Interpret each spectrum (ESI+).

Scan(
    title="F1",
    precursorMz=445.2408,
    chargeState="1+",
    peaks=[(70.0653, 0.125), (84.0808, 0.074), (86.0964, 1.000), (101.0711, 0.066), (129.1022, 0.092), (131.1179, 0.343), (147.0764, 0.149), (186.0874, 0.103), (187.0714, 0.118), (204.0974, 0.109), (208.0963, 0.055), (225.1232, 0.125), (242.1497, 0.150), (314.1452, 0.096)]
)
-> Fragments: 131.1179 C6H15N2O+, 86.0964 C5H12N+. Likely formula C18H32N6O7 ([M+H]+, ion C18H33N6O7+). Confidence 0.99. Elutes at 104 s.

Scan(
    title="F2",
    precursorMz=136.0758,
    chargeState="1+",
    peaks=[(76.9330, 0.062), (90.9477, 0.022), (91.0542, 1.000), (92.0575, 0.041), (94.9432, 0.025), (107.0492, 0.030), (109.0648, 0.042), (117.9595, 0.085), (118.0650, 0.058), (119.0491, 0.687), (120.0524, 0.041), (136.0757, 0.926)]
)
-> Assigned ions: 119.0491 C8H7O+, 118.0650 C8H8N+, 109.0648 C7H9O+, 91.0542 C7H7+. The ion is C8H10NO+. May be an in-source fragment. Confidence 1.00. Elutes at 104 s.

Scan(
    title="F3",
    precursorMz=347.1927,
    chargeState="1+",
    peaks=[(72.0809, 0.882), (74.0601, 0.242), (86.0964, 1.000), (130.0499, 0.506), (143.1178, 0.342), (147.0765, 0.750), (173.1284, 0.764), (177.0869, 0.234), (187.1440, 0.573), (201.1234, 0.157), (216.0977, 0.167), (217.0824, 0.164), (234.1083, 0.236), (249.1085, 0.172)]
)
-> Peaks explained: 173.1284 C8H17N2O2+, 86.0964 C5H12N+, 72.0809 C4H10N+. Likely formula C14H26N4O6 ([M+H]+, ion C14H27N4O6+). Likely class: Polypeptides. Confidence 0.98. Elutes at 105 s.

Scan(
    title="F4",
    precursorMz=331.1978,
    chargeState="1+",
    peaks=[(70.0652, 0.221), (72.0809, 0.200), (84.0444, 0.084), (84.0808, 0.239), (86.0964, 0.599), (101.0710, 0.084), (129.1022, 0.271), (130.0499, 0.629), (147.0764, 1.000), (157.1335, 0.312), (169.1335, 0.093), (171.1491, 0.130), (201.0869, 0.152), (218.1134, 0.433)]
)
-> Main product ions: 218.1134 C8H16N3O4+, 157.1335 C8H17N2O+, 147.0764 C5H11N2O3+, 130.0499 C5H8NO3+, 129.1022 C6H13N2O+, 86.0964 C5H12N+. Likely formula C14H26N4O5 ([M+H]+, ion C14H27N4O5+). Confidence 0.96. Elutes at 105 s.
Possible structures for C14H26N4O5 [M+H]+ (probability): Ala-Leu-Gln, CC(C)CC(NC(=O)C(C)N)C(=O)NC(CCC(N)=O)C(=O)O (0.25); Ala-Ile-Gln, CCC(C)C(NC(=O)C(C)N)C(=O)NC(CCC(N)=O)C(=O)O (0.11); something else (0.64)

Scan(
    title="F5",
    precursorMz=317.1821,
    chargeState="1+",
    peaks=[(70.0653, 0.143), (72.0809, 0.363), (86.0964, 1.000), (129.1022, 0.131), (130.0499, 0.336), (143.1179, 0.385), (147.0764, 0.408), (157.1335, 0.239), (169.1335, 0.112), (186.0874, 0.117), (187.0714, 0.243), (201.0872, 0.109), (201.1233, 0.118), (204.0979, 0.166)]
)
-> Peaks explained: 147.0764 C5H11N2O3+, 86.0964 C5H12N+. Likely formula C13H24N4O5 ([M+H]+, ion C13H25N4O5+). Confidence 0.96. Elutes at 105 s.

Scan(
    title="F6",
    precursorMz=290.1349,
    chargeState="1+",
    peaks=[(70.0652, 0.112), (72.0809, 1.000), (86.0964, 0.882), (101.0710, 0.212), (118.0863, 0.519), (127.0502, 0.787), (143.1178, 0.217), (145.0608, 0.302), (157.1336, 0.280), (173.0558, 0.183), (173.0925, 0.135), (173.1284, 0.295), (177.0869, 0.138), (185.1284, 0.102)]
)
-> Peaks explained: 86.0964 C5H12N+, 72.0809 C4H10N+. Likely formula C11H19N3O6 ([M+H]+, ion C11H20N3O6+). Confidence 0.98. Elutes at 107 s.
Possible structures for C11H19N3O6 [M+H]+ (probability): Gly-Asp-Val, CC(C)C(NC(=O)C(CC(=O)O)NC(=O)CN)C(=O)O (0.47); something else (0.53)

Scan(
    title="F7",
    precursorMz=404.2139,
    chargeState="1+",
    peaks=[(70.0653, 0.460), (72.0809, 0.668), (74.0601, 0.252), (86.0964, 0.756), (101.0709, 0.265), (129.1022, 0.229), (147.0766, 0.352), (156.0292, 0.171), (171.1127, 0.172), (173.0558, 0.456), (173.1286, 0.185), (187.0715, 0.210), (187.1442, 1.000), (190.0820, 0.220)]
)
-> Likely formula C16H29N5O7 ([M+H]+, ion C16H30N5O7+). Confidence 0.97. Elutes at 107 s.

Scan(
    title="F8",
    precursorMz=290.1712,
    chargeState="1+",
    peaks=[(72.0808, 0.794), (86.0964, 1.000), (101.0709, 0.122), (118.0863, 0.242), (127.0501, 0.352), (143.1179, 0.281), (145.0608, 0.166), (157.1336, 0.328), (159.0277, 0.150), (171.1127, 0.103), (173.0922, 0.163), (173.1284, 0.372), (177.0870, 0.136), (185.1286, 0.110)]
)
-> Fragment formulas: 86.0964 C5H12N+, 72.0808 C4H10N+. Likely formula C12H23N3O5 ([M+H]+, ion C12H24N3O5+). Confidence 0.96. Elutes at 108 s.
Possible structures for C12H23N3O5 [M+H]+ (probability): Leu-Ala-Ser, CC(C)CC(N)C(=O)NC(C)C(=O)NC(CO)C(=O)O (0.15); something else (0.85)

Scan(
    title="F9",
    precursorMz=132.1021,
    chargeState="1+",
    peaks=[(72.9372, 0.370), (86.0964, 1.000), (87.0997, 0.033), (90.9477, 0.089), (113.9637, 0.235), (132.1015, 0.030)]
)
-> The ion is C6H14NO2+. May be an in-source fragment. Confidence 1.00. Elutes at 108 s.

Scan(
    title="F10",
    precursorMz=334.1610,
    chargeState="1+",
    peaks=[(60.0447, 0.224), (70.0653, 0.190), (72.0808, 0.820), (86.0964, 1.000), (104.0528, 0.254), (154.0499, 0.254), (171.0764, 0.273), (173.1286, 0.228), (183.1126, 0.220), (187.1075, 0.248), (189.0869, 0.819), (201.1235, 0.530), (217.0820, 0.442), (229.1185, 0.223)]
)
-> Assigned ions: 217.0820 C8H13N2O5+, 201.1235 C9H17N2O3+, 189.0869 C7H13N2O4+, 171.0764 C7H11N2O3+, 86.0964 C5H12N+, 72.0808 C4H10N+. Likely formula C13H23N3O7 ([M+H]+, ion C13H24N3O7+). Confidence 0.96. Elutes at 108 s.
Possible structures for C13H23N3O7 [M+H]+ (probability): Ser-Glu-Val, CC(C)C(NC(=O)C(CCC(=O)O)NC(=O)C(N)CO)C(=O)O (0.11); Glu-Val-Ser, CC(C)C(NC(=O)C(N)CCC(=O)O)C(=O)NC(CO)C(=O)O (0.03); something else (0.86)

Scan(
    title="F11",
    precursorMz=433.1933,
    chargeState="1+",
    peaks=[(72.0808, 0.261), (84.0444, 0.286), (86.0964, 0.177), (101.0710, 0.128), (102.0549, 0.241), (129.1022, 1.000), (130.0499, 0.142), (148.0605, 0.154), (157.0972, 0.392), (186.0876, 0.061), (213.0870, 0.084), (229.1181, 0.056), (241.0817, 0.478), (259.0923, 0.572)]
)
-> Peaks explained: 259.0923 C10H15N2O6+, 241.0817 C10H13N2O5+, 157.0972 C7H13N2O2+, 129.1022 C6H13N2O+. Likely formula C17H28N4O9 ([M+H]+, ion C17H29N4O9+). Confidence 0.98. Elutes at 109 s.
Possible structures for C17H28N4O9 [M+H]+ (probability): CC(C)C(NC(=O)CN)C(=O)NC(CCC(=O)O)C(=O)NC(CCC(=O)O)C(=O)O (in silico) (0.12); CCCC(NC(=O)CN)C(=O)NC(CCC(=O)O)C(=O)NC(CCC(=O)O)C(=O)O (in silico) (0.03); something else (0.85)

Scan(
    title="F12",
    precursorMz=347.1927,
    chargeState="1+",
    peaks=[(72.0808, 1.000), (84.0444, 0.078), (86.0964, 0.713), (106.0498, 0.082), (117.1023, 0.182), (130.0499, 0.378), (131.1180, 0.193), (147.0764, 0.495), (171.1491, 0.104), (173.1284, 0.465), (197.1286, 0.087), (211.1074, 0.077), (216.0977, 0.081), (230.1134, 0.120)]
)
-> Likely formula C14H26N4O6 ([M+H]+, ion C14H27N4O6+). Confidence 0.95. Elutes at 111 s.
Possible structures for C14H26N4O6 [M+H]+ (probability): Leu-Gln-Ser, CC(C)CC(N)C(=O)NC(CCC(N)=O)C(=O)NC(CO)C(=O)O (0.10); Ile-Gln-Ser, CCC(C)C(N)C(=O)NC(CCC(N)=O)C(=O)NC(CO)C(=O)O (0.04); something else (0.86)

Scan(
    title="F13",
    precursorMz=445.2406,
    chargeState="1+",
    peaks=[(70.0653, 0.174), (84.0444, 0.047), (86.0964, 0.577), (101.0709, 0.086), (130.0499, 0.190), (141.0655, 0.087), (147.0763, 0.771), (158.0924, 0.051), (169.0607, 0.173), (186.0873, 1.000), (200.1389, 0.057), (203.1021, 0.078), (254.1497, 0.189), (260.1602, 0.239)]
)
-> Fragment formulas: 186.0873 C7H12N3O3+, 147.0763 C5H11N2O3+, 86.0964 C5H12N+. Likely formula C18H32N6O7 ([M+H]+, ion C18H33N6O7+). Likely class: Polypeptides. Confidence 0.99. Elutes at 112 s.

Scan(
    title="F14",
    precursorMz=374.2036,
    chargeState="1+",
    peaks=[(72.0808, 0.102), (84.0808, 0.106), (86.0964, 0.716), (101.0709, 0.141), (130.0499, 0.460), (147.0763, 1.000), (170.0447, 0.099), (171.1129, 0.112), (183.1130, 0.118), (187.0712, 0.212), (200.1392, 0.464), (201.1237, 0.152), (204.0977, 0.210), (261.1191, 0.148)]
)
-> Fragment formulas: 200.1392 C9H18N3O2+, 147.0763 C5H11N2O3+, 130.0499 C5H8NO3+, 86.0964 C5H12N+. Likely formula C15H27N5O6 ([M+H]+, ion C15H28N5O6+). Confidence 0.96. Elutes at 113 s.
Possible structures for C15H27N5O6 [M+H]+ (probability): Asn-Leu-Gln, CC(C)CC(NC(=O)C(N)CC(N)=O)C(=O)NC(CCC(N)=O)C(=O)O (0.05); Asn-Ile-Gln, CCC(C)C(NC(=O)C(N)CC(N)=O)C(=O)NC(CCC(N)=O)C(=O)O (0.05); something else (0.90)

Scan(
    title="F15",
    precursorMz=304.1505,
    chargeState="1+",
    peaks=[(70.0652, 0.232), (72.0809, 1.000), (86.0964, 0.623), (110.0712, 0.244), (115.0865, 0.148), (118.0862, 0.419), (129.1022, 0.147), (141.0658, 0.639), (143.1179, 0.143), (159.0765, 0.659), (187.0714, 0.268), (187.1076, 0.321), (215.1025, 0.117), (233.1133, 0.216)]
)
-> Assigned ions: 187.1076 C8H15N2O3+, 159.0765 C6H11N2O3+, 141.0658 C6H9N2O2+, 118.0862 C5H12NO2+, 86.0964 C5H12N+, 72.0809 C4H10N+. Likely formula C12H21N3O6 ([M+H]+, ion C12H22N3O6+). Confidence 0.94. Elutes at 113 s.
Possible structures for C12H21N3O6 [M+H]+ (probability): Val-Ala-Asp, CC(NC(=O)C(N)C(C)C)C(=O)NC(CC(=O)O)C(=O)O (0.10); Gly-Ile-Asp, CCC(C)C(NC(=O)CN)C(=O)NC(CC(=O)O)C(=O)O (0.04); something else (0.86)

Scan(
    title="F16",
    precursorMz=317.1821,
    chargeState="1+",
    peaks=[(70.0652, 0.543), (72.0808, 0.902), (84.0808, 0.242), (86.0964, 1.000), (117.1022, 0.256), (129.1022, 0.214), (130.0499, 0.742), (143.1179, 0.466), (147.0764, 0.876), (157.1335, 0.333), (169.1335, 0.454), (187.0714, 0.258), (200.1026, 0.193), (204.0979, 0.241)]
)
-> Fragment formulas: 147.0764 C5H11N2O3+, 130.0499 C5H8NO3+, 86.0964 C5H12N+, 72.0808 C4H10N+. Likely formula C13H24N4O5 ([M+H]+, ion C13H25N4O5+). Confidence 0.94. Elutes at 117 s.

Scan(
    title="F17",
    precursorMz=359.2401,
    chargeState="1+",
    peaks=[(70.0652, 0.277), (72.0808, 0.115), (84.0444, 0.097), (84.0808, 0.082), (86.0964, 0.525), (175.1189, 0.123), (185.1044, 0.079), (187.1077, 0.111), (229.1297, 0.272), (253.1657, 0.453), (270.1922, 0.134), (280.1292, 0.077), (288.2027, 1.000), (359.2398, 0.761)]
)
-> Fragment formulas: 288.2027 C12H26N5O3+, 86.0964 C5H12N+. Likely formula C15H30N6O4 ([M+H]+, ion C15H31N6O4+). Confidence 0.99. Elutes at 117 s.

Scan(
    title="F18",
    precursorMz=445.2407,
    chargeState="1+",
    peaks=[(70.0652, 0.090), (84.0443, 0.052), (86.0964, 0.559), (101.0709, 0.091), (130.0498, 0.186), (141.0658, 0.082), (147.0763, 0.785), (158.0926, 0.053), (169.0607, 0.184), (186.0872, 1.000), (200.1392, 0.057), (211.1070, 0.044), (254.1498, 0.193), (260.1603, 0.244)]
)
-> Peaks explained: 260.1603 C11H22N3O4+, 254.1498 C12H20N3O3+, 186.0872 C7H12N3O3+, 147.0763 C5H11N2O3+, 130.0498 C5H8NO3+, 86.0964 C5H12N+. Likely formula C18H32N6O7 ([M+H]+, ion C18H33N6O7+). Confidence 0.99. Elutes at 118 s.

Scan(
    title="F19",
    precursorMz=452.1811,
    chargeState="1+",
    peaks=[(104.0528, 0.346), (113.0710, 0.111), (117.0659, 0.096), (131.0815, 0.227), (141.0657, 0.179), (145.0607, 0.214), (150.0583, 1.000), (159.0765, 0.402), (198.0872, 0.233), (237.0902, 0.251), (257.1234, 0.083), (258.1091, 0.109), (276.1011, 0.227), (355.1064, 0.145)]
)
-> Assigned ions: 276.1011 C10H18N3O4S+, 198.0872 C8H12N3O3+, 159.0765 C6H11N2O3+, 150.0583 C5H12NO2S+, 131.0815 C5H11N2O2+, 104.0528 C4H10NS+. Likely formula C16H29N5O8S ([M+H]+, ion C16H30N5O8S+). Confidence 0.99. Elutes at 118 s.

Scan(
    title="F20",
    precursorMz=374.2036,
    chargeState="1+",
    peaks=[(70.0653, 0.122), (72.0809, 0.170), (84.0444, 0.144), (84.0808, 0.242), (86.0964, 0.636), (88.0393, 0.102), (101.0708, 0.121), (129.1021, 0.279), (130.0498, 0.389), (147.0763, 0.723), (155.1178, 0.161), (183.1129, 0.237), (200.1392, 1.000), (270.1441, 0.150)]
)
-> Main product ions: 200.1392 C9H18N3O2+, 147.0763 C5H11N2O3+, 130.0498 C5H8NO3+, 129.1021 C6H13N2O+, 86.0964 C5H12N+, 84.0808 C5H10N+. Likely formula C15H27N5O6 ([M+H]+, ion C15H28N5O6+). Confidence 0.99. Elutes at 118 s.

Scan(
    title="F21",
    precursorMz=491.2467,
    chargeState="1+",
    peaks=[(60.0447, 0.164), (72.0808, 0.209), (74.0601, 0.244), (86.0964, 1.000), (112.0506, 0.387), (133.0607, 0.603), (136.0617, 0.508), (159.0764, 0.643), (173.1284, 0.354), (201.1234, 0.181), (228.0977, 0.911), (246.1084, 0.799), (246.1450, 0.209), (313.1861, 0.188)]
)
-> Main product ions: 228.0977 C9H14N3O4+, 86.0964 C5H12N+. Likely formula C19H34N6O9 ([M+H]+, ion C19H35N6O9+). Confidence 0.97. Elutes at 121 s.

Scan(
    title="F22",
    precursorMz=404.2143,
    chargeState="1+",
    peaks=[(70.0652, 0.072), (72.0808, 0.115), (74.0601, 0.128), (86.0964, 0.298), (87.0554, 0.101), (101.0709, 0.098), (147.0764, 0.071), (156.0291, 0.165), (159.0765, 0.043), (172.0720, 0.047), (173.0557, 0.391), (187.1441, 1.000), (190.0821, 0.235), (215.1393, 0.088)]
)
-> Fragments: 187.1441 C9H19N2O2+, 173.0557 C6H9N2O4+. Likely formula C16H29N5O7 ([M+H]+, ion C16H30N5O7+). Likely class: Polypeptides. Confidence 0.99. Elutes at 122 s.
Possible structures for C16H29N5O7 [M+H]+ (probability): CC(C)CC(NC(=O)C(N)C(C)O)C(=O)NC(CC(N)=O)C(=O)NCC(=O)O (in silico) (0.08); CCC(C)C(NC(=O)C(N)C(C)O)C(=O)NC(CC(N)=O)C(=O)NCC(=O)O (in silico) (0.04); something else (0.88)

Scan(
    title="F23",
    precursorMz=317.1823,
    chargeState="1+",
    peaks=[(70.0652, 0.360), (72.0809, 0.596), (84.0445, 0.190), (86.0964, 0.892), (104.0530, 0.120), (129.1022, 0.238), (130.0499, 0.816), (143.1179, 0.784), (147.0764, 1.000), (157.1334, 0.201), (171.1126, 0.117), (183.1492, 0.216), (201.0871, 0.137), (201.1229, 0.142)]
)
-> Main product ions: 147.0764 C5H11N2O3+, 130.0499 C5H8NO3+, 86.0964 C5H12N+. Likely formula C13H24N4O5 ([M+H]+, ion C13H25N4O5+). Confidence 0.95. Elutes at 123 s.

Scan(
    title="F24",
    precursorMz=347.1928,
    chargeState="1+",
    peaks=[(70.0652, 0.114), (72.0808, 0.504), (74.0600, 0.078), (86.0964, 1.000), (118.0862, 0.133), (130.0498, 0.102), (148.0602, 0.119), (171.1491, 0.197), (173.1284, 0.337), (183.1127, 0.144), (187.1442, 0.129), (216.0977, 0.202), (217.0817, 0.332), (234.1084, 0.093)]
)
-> Likely formula C14H26N4O6 ([M+H]+, ion C14H27N4O6+). Confidence 0.96. Elutes at 127 s.

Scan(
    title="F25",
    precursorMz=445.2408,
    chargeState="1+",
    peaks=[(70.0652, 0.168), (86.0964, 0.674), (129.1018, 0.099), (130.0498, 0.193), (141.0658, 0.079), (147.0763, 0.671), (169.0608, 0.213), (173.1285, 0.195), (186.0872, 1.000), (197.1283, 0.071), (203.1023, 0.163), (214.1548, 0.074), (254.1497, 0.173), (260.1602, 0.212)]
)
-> Fragment formulas: 186.0872 C7H12N3O3+, 86.0964 C5H12N+. Likely formula C18H32N6O7 ([M+H]+, ion C18H33N6O7+). Likely class: Polypeptides. Confidence 0.96. Elutes at 129 s.

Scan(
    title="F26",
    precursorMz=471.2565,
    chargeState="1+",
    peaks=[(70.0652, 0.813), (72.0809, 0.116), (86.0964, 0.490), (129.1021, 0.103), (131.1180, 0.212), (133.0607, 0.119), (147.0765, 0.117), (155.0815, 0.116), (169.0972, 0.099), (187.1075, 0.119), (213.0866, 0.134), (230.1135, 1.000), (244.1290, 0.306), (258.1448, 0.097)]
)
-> Likely formula C20H34N6O7 ([M+H]+, ion C20H35N6O7+). Confidence 0.92. Elutes at 131 s.

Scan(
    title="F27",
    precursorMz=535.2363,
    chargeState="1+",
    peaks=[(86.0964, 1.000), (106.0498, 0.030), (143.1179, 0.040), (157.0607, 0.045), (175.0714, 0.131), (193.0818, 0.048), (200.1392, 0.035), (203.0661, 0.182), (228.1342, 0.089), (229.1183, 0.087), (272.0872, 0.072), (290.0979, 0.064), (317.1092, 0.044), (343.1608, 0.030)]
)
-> Fragments: 272.0872 C10H14N3O6+, 229.1183 C10H17N2O4+, 228.1342 C10H18N3O3+, 203.0661 C7H11N2O5+, 175.0714 C6H11N2O4+, 86.0964 C5H12N+. Likely formula C20H34N6O11 ([M+H]+, ion C20H35N6O11+). Confidence 0.96. Elutes at 132 s.

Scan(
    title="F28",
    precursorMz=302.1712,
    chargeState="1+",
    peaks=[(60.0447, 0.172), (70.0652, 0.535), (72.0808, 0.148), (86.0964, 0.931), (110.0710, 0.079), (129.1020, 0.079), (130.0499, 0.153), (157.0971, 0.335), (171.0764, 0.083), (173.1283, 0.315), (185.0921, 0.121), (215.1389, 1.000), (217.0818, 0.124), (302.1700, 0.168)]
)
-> Assigned ions: 215.1389 C10H19N2O3+, 173.1283 C8H17N2O2+, 157.0971 C7H13N2O2+, 86.0964 C5H12N+, 70.0652 C4H8N+, 60.0447 C2H6NO+. The ion is C13H24N3O5+. Confidence 0.97. Elutes at 132 s.

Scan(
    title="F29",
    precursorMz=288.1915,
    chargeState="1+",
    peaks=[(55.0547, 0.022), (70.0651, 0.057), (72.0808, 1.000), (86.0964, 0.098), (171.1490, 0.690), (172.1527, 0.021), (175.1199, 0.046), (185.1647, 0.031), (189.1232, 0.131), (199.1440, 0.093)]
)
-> Main product ions: 199.1440 C10H19N2O2+, 189.1232 C8H17N2O3+, 171.1490 C9H19N2O+, 86.0964 C5H12N+, 72.0808 C4H10N+, 70.0651 C4H8N+. Likely formula C13H25N3O4 ([M+H]+, ion C13H26N3O4+). Confidence 1.00. Elutes at 134 s.
Possible structures for C13H25N3O4 [M+H]+ (probability): Val-Val-Ala, CC(NC(=O)C(NC(=O)C(N)C(C)C)C(C)C)C(=O)O (0.27); Val-Ala-Val, CC(NC(=O)C(N)C(C)C)C(=O)NC(C(=O)O)C(C)C (0.07); something else (0.66)

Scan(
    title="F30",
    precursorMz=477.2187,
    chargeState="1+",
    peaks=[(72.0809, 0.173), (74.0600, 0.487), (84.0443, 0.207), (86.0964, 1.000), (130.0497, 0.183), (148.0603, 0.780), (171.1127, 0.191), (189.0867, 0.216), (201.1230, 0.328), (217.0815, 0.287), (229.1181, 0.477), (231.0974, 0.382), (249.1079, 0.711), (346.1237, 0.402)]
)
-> Fragments: 249.1079 C9H17N2O6+, 148.0603 C5H10NO4+, 86.0964 C5H12N+, 74.0600 C3H8NO+. Likely formula C19H32N4O10 ([M+H]+, ion C19H33N4O10+). Confidence 0.99. Elutes at 135 s.
Possible structures for C19H32N4O10 [M+H]+ (probability): CC(C)CC(N)C(=O)NC(CC(=O)O)C(=O)NC(C(=O)NC(CCC(=O)O)C(=O)O)C(C)O (in silico) (0.15); something else (0.85)

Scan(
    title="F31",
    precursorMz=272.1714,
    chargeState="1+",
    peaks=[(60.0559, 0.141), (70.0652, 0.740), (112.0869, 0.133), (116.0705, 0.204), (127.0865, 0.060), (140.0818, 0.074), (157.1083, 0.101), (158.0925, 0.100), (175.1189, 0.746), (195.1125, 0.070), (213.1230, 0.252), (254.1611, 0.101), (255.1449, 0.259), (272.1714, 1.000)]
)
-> Neutral losses: H3N (ammonia) to 255.1449. Diagnostic: 70.0652 pyrrolinium (proline/pyrrolidine immonium). Tentative: Prolylarginine (C11H21N5O3, [M+H]+), N=C(N)NCCCC(NC(=O)C1CCCN1)C(=O)O, or a close isomer. Elutes at 135 s.

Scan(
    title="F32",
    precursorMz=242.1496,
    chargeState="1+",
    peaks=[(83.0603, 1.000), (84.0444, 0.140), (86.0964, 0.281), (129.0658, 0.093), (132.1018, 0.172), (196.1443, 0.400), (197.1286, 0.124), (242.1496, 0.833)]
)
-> Assigned ions: 196.1443 C10H18N3O+, 83.0603 C4H7N2+. The ion is C11H20N3O3+. Confidence 0.99. Elutes at 137 s.

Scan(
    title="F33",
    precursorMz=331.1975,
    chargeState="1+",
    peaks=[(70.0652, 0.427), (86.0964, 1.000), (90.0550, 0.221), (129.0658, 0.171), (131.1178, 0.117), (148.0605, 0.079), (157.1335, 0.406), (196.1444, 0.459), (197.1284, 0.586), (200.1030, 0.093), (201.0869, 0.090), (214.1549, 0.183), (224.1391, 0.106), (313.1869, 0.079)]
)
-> Main product ions: 197.1284 C10H17N2O2+, 196.1444 C10H18N3O+, 86.0964 C5H12N+. Likely formula C14H26N4O5 ([M+H]+, ion C14H27N4O5+). Confidence 0.95. Elutes at 137 s.

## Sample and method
Source given for the study: Mammalia
MS platform: Q Exactive
Material: in vitro digested food
Method: LC-MS/MS, Q Exactive, DDA
Extract: 50% methanol
Title: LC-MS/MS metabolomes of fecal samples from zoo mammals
